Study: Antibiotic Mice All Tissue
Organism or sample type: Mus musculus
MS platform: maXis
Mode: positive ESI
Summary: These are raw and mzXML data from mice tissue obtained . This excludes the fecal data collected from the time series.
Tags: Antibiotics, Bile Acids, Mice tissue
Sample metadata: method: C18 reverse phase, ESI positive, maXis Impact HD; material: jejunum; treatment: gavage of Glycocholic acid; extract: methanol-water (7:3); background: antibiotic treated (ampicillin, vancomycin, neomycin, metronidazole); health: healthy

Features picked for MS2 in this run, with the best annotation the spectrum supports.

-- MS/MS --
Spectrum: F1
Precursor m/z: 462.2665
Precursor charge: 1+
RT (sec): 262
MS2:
126.0218: 1000 [C2H8NO3S+]
145.1008: 308 [C11H13+]
157.1001: 308 [C12H13+]
185.0990: 225 [C10H17OS+]
185.1330: 279 [C14H17+]
199.1500: 465
207.1144: 289
208.0641: 899 [C7H14NO4S+]
209.1315: 683 [C16H17+]
211.1438: 274
213.1618: 562
225.1614: 299
227.1400: 758
227.1811: 259
241.1937: 297 [C18H25+]
319.2435: 330
337.2525: 689 [C24H33O+]
462.2673: 491 [precursor]
Call: Ion formula C26H40NO4S+; adduct and structure open. May be an in-source fragment. Estimated probability 0.90.

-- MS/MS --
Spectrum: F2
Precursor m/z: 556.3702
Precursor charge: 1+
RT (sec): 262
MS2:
86.0966: 135 [C5H12N+]
87.0994: 62
120.0808: 103 [C8H10N+]
126.0268: 73
136.0406: 124 [C7H6NO2+]
185.1286: 75 [C9H17N2O2+]
187.1426: 748
188.1453: 116
211.1415: 81 [C6H19N4O4+]
215.1385: 604
216.1426: 63
217.1405: 81
226.1592: 72 [C16H20N+]
229.1542: 1000 [C11H21N2O3+]
230.1603: 104
342.2382: 91
536.2444: 123
554.2488: 408
Call: Likely formula C27H49N5O7 ([M+H]+, ion C27H50N5O7+). Likely class: Polypeptides. Estimated probability 0.91.

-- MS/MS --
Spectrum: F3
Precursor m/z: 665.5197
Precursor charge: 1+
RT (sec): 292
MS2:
120.0814: 62
123.1183: 45 [C9H15+]
137.1339: 44 [C10H17+]
243.2122: 43 [C18H27+]
261.2212: 142 [C18H29O+]
279.1833: 51 [C13H27O6+]
279.2322: 1000 [C18H31O2+]
280.2346: 226
297.2419: 477 [C18H33O3+]
298.2493: 50
315.2560: 68 [C18H35O4+]
331.0795: 55
333.2647: 48 [C18H37O5+]
Call: Ion formula C36H73O10+; adduct and structure open. Likely class: Fatty Acyls. Estimated probability 0.99.

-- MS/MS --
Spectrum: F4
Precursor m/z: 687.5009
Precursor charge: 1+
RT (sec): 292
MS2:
87.0810: 48 [C5H11O+]
109.1068: 54
110.0659: 77
120.0809: 84
146.0593: 169
174.0561: 122
192.0641: 245
201.1215: 83
263.1286: 66
353.2270: 207
354.2377: 80
355.2462: 1000
356.2469: 189
357.2564: 67
462.2681: 81
594.2615: 74
596.2623: 69
596.2995: 53
Call: Ion formula C36H72NaO10+; adduct and structure open. Another ion of the same compound would help confirm this. Estimated probability 0.97.

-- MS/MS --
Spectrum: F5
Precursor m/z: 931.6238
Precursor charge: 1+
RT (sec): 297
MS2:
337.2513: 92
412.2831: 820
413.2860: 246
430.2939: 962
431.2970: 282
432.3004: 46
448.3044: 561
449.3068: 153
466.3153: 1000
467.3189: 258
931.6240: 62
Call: Ion formula C52H87N2O12+; adduct and structure open. Likely class: Steroids and steroid derivatives. Estimated probability 1.00.

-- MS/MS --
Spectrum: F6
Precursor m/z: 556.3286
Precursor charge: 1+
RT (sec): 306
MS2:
159.1147: 144
199.1486: 125 [C15H19+]
225.1665: 138
239.1779: 159 [C18H23+]
251.1819: 172
253.1935: 279 [C19H25+]
267.2111: 586 [C20H27+]
279.2078: 161
349.2869: 313 [C26H37+]
350.2906: 162
359.2732: 125 [C27H35+]
377.2854: 728
378.2865: 169
395.2904: 152
502.3004: 1000 [C29H44NO4S+]
503.3015: 393
520.3069: 160 [C29H46NO5S+]
554.2547: 122
Call: Ion formula C29H50NO7S+; adduct and structure open. Likely class: Steroids and steroid derivatives. Estimated probability 0.99.

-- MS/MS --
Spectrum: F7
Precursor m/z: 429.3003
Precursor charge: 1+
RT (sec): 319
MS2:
95.0863: 720 [C7H11+]
105.0706: 592 [C8H9+]
107.0839: 543
121.1010: 552 [C9H13+]
131.0836: 581
133.1022: 496 [C10H13+]
135.1188: 533 [C10H15+]
143.0867: 577 [C11H11+]
145.1026: 920 [C11H13+]
147.1161: 965 [C11H15+]
157.1025: 570 [C12H13+]
159.1170: 1000 [C12H15+]
161.1319: 745 [C12H17+]
173.1340: 584 [C13H17+]
175.1463: 498
197.1319: 705 [C15H17+]
211.1492: 523 [C16H19+]
213.1634: 505 [C16H21+]
Call: Ion formula C27H41O4+; adduct and structure open. Estimated probability 0.99.

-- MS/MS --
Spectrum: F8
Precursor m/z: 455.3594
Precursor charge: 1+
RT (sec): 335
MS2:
112.0885: 235
114.1006: 91
115.0847: 123
116.0714: 467 [C5H10NO2+]
123.1194: 82
130.0980: 296 [C5H12N3O+]
131.0876: 79 [C10H11+]
133.1026: 117 [C10H13+]
141.0596: 115
147.1149: 100 [C6H15N2O2+]
157.1025: 69 [C12H13+]
158.0915: 653 [C6H12N3O2+]
159.0928: 129
175.1191: 639 [C6H15N4O2+]
378.2933: 88
396.3091: 79 [C23H42NO4+]
438.3336: 174 [C24H44N3O4+]
455.3631: 1000 [precursor]
Call: Ion C24H47N4O4+; neutral C24H46N4O4, RDBE 4; structure open.
